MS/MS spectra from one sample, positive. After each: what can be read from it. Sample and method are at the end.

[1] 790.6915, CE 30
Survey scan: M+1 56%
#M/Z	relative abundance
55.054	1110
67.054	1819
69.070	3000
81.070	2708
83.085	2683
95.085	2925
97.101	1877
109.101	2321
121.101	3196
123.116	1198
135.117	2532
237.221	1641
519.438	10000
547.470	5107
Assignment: Lipid: TG 46:3 (C49H88O6, [M+NH4]+). RT = 1411 s

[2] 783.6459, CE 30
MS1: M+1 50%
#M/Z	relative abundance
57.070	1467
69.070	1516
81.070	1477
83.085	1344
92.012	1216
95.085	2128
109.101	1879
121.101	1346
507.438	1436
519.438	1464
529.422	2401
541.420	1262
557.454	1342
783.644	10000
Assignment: Tentative composition C48H88NaO6+. RT = 1432 s

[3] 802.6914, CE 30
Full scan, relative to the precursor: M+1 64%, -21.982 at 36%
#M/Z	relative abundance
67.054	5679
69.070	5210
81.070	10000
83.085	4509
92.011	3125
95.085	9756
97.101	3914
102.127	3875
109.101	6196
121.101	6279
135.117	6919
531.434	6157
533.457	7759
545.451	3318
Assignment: The ion is C50H92NO6+. RT = 1402 s

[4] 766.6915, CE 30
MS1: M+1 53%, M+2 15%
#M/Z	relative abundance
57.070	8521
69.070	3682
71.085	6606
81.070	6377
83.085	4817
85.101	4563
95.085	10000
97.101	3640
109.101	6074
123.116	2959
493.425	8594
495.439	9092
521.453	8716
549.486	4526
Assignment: Lipid: TG 44:1 (C47H88O6, [M+NH4]+). RT = 1451 s

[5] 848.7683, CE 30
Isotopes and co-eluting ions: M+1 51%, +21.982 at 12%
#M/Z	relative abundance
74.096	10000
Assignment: The ion is C53H102NO6+. Class: Glycerolipids. RT = 1450 s

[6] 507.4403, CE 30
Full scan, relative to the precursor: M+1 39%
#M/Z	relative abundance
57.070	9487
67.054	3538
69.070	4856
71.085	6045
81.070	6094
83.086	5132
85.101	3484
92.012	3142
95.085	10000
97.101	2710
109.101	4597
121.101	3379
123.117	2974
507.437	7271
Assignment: The ion is C32H59O4+. Possibly formed in the source. RT = 1428 s

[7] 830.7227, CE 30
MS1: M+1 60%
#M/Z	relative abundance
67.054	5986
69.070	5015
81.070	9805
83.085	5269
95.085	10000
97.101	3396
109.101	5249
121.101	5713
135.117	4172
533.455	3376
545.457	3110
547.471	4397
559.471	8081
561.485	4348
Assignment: Lipid: TG 49:4 (C52H92O6, [M+NH4]+). RT = 1440 s

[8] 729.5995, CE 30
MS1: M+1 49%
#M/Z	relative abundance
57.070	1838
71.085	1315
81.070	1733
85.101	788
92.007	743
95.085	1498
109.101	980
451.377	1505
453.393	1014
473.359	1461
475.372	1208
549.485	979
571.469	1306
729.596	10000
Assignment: Tentative composition C44H82NaO6+. RT = 1396 s

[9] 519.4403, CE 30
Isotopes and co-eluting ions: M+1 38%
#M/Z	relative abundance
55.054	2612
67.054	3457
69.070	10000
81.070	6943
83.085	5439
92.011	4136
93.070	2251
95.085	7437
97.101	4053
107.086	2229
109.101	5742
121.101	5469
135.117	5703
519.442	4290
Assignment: The ion is C33H59O4+. Possibly formed in the source. RT = 1415 s

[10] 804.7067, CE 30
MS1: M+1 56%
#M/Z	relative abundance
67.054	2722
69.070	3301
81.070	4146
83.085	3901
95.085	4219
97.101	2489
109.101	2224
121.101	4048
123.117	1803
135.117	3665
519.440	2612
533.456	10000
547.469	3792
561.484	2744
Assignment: triacylglycerol; TG 47:3; C50H90O6; [M+NH4]+. RT = 1431 s

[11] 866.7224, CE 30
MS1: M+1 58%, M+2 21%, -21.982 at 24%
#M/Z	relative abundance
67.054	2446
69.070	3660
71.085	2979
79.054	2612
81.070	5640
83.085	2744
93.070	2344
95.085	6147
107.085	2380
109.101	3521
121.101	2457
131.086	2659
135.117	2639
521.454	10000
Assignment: [M+NH4]+ of TG 52:7, C55H92O6 (rule-based lipid annotation). Sum composition; the individual chains are not resolved. RT = 1427 s

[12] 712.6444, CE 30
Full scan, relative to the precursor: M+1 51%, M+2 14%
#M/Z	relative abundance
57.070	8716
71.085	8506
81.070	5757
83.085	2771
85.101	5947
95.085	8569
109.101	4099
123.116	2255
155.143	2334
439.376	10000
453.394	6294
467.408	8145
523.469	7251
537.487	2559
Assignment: Level 3: TG 40:0 | C43H82O6 | [M+NH4]+. RT = 1415 s

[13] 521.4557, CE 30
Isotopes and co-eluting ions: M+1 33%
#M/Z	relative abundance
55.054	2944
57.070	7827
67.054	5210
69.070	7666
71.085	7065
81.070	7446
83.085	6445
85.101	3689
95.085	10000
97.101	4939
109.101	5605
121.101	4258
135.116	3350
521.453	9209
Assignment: The ion is C33H61O4+. Class: Glycerolipids. RT = 1451 s

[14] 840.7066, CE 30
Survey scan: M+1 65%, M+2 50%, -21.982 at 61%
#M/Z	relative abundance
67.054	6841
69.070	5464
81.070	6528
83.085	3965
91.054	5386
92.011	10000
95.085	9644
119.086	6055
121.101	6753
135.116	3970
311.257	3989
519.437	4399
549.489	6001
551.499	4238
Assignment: The ion is C53H94NO6+. Class: Glycerolipids. RT = 1403 s

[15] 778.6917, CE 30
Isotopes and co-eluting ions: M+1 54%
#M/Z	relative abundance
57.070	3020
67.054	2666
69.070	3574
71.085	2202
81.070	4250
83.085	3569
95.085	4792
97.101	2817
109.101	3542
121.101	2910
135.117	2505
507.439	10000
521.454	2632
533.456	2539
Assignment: Lipid: TG 45:2 (C48H88O6, [M+NH4]+). Only the total of carbons and double bonds is known. RT = 1428 s

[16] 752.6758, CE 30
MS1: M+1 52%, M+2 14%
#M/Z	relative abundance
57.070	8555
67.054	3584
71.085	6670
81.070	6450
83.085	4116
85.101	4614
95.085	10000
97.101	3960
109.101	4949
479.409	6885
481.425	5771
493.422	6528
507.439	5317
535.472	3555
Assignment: Lipid: TG 43:1 (C46H86O6, [M+NH4]+). RT = 1433 s

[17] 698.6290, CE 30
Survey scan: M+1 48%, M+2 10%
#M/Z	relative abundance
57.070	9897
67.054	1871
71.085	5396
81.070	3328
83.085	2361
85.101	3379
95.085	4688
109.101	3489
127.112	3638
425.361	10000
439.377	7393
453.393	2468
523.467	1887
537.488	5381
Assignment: Lipid: TG 39:0 (C42H80O6, [M+NH4]+). Sum composition; the individual chains are not resolved. RT = 1400 s

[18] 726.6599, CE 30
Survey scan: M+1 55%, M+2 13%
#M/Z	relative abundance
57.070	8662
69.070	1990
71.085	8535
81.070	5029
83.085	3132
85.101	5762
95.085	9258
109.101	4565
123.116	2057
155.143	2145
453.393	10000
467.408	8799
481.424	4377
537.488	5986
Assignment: Level 3: TG 41:0 | C44H84O6 | [M+NH4]+. RT = 1434 s

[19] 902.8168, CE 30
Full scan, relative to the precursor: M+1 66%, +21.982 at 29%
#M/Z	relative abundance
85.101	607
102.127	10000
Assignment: The ion is C57H108NO6+. RT = 1442 s

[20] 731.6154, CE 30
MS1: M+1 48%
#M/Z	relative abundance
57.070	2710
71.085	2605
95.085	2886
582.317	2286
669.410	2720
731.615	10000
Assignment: Tentative composition C44H84NaO6+. RT = 1435 s

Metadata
Sample origin: Mus musculus
Acquired on: Thermo Q Exactive Orbitrap
Preparation in this study: Modified Folch extraction (methanol/chloroform/water 5:5:2) with internal standards; UHPLC on Accucore C30 column, Q Exactive Orbitrap, positive mode, full MS 200-2000 m/z with data-dependent MS2.
This injection: strain: 3T3-L1; treatment: odd-chain fatty acid mix (FA 15:0, FA 17:0); dose: 100 uM; genotype: wild type; time: 96 h; material: differentiated adipocytes (cultured cells)
Project: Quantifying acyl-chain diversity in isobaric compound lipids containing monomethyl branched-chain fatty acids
